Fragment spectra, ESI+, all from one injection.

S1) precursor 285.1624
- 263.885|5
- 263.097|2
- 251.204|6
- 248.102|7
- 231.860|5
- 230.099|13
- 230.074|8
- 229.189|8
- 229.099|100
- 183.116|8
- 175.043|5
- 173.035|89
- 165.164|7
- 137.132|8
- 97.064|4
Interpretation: Likely formula C15H25O3P ([M+H]+, ion C15H26O3P+). Likely class: Benzene and substituted derivatives. Confidence 0.92. RT 352 s.
Peak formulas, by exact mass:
- 229.099 = C11H18O3P+ (loss of C4H8)
- 173.035 = C7H10O3P+ (loss of C8H16)
- 165.164 = C12H21+ (loss of C3H5O3P)
- 137.132 = C10H17+ (loss of C5H9O3P)
Possible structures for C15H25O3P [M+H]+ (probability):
- (2,4-ditert-butylphenoxy)-methylphosphinic acid, CC(C)(C)c1ccc(OP(C)(=O)O)c(C(C)(C)C)c1 32%
- (2,4-ditert-butylphenyl) methyl hydrogen phosphite, COP(O)Oc1ccc(C(C)(C)C)cc1C(C)(C)C 18%
- other 50%

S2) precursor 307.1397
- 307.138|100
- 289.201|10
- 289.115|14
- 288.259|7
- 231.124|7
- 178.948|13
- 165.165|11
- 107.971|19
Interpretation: Unknown. RT 353 s.

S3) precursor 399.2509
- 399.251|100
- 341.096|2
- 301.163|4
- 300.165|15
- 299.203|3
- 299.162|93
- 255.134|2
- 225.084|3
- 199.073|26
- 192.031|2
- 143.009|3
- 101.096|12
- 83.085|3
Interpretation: C18H39O7P, seen as [M+H]+; assigned to Tri(butoxyethyl)phosphate, CCCCOCCOP(=O)(OCCOCCCC)OCCOCCCC. Likely class: Organic phosphoric acids and derivatives. Confidence 0.93. RT 362 s.
Peak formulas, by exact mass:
- 399.251 = C18H40O7P+ precursor
- 299.162 = C12H28O6P+ (piece *OP(=O)(OCCOCCCC)OCCOCCCC)
- 199.073 = C6H16O5P+
- 101.096 = C6H13O+ (piece *CCOCCCC)
Possible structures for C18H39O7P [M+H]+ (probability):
- Tri(butoxyethyl)phosphate, CCCCOCCOP(=O)(OCCOCCCC)OCCOCCCC 93%
- other 7%

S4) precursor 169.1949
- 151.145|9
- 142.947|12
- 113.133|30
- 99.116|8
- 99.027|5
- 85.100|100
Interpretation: Ion formula C12H25+; adduct and structure open. Confidence 0.98. RT 392 s.
Peak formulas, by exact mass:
- 113.133 = C8H17+ (loss of C4H8)
- 99.116 = C7H15+ (loss of C5H10)
- 85.100 = C6H13+ (loss of C6H12)

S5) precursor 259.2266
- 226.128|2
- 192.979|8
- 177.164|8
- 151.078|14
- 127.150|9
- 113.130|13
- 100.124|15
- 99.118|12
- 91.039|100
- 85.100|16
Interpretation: Ion formula C15H31O3+; adduct and structure open. Confidence 0.95. RT 413 s.
Peak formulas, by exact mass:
- 177.164 = C13H21+ (loss of C2H10O3)
- 99.118 = C7H15+ (loss of C8H16O3)
- 91.039 = C3H7O3+ (loss of C12H24)
Possible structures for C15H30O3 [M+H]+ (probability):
- dodecyl 2-hydroxypropanoate, CCCCCCCCCCCCOC(=O)C(C)O 13%
- other 87%

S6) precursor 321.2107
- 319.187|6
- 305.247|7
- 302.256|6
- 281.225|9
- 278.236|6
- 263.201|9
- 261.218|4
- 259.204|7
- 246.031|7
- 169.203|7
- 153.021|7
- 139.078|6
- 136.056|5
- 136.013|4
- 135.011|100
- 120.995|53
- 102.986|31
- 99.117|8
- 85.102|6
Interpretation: Likely formula C16H32O4S ([M+H]+, ion C16H33O4S+). Confidence 0.91. RT 424 s.
Peak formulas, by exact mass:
- 153.021 = C4H9O4S+ (loss of C12H24)
- 135.011 = C4H7O3S+ (loss of C12H26O)
- 120.995 = C3H5O3S+
- 102.986 = C3H3O2S+
- 99.117 = C7H15+
- 85.102 = C6H13+

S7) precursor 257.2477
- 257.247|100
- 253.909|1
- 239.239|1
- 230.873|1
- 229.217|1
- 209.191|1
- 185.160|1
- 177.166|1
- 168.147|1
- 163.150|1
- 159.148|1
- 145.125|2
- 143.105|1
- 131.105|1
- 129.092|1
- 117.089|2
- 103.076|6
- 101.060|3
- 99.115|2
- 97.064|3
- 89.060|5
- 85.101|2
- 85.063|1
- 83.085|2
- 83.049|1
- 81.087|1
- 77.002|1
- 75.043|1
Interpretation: Ion formula C16H33O2+; adduct and structure open. Likely class: Fatty Acyls. Possibly formed in the source. Confidence 1.00. RT 450 s.
Peak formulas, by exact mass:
- 257.247 = C16H33O2+ precursor
- 229.217 = C14H29O2+ (loss of C2H4)
- 209.191 = C14H25O+ (loss of C2H8O)
- 103.076 = C5H11O2+ (loss of C11H22)
- 101.060 = C5H9O2+ (loss of C11H24)
- 97.064 = C6H9O+ (loss of C10H24O)
- 85.101 = C6H13+ (loss of C10H20O2)
- 83.085 = C6H11+ (loss of C10H22O2)
- 83.049 = C5H7O+ (loss of C11H26O)

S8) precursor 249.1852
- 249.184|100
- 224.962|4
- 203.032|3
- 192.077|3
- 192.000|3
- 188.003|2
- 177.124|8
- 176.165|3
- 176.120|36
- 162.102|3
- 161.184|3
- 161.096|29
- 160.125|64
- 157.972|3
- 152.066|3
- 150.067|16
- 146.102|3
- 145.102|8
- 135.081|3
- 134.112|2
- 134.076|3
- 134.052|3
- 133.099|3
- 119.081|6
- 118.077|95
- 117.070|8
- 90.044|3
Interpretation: Ion formula C16H25O2+; adduct and structure open. Confidence 0.96. RT 467 s.
Peak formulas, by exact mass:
- 249.184 = C16H25O2+ precursor
- 176.120 = C12H16O+•
- 161.096 = C11H13O+ (loss of C5H12O)
- 160.125 = C12H16+•
- 150.067 = C9H10O2+•
- 145.102 = C11H13+ (loss of C5H12O2)
- 118.077 = C9H10+•
- 117.070 = C9H9+ (loss of C7H16O2)

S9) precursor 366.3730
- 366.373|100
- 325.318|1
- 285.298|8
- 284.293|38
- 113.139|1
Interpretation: Ion formula C24H48NO+; adduct and structure open. Confidence 0.97. RT 519 s.
Peak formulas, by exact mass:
- 366.373 = C24H48NO+ precursor
- 284.293 = C18H38NO+ (loss of C6H10)
Possible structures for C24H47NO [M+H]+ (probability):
- N-cyclohexyloctadecanamide, CCCCCCCCCCCCCCCCCC(=O)NC1CCCCC1 16%
- N-cyclohexyl-7-ethyl-2-pentylundecanamide, CCCCCC(CCCCC(CC)CCCC)C(=O)NC1CCCCC1 7%
- other 77%

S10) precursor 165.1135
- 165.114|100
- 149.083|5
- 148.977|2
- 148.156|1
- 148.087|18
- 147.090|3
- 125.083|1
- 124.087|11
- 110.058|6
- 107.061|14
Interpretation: Ion formula C8H13N4+; adduct and structure open. Confidence 1.00. RT 597 s.
Peak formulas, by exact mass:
- 165.114 = C8H13N4+ precursor
- 149.083 = C7H9N4+ (loss of CH4)
- 148.087 = C8H10N3+ (loss of NH3)
- 125.083 = C5H9N4+ (loss of C3H4)
- 124.087 = C6H10N3+ (loss of C2H3N)
- 110.058 = C4H6N4+•
- 107.061 = C6H7N2+ (loss of C2H6N2)

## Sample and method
Sample origin: Homo sapiens
MS platform: maXis
Material: saliva
Clinical group: healthy, caries free
Method: C18 reverse phase, ESI positive, maXis
Extract: methanol-water (4:1)
Dentition stage: Mixed
Data set: Children Saliva
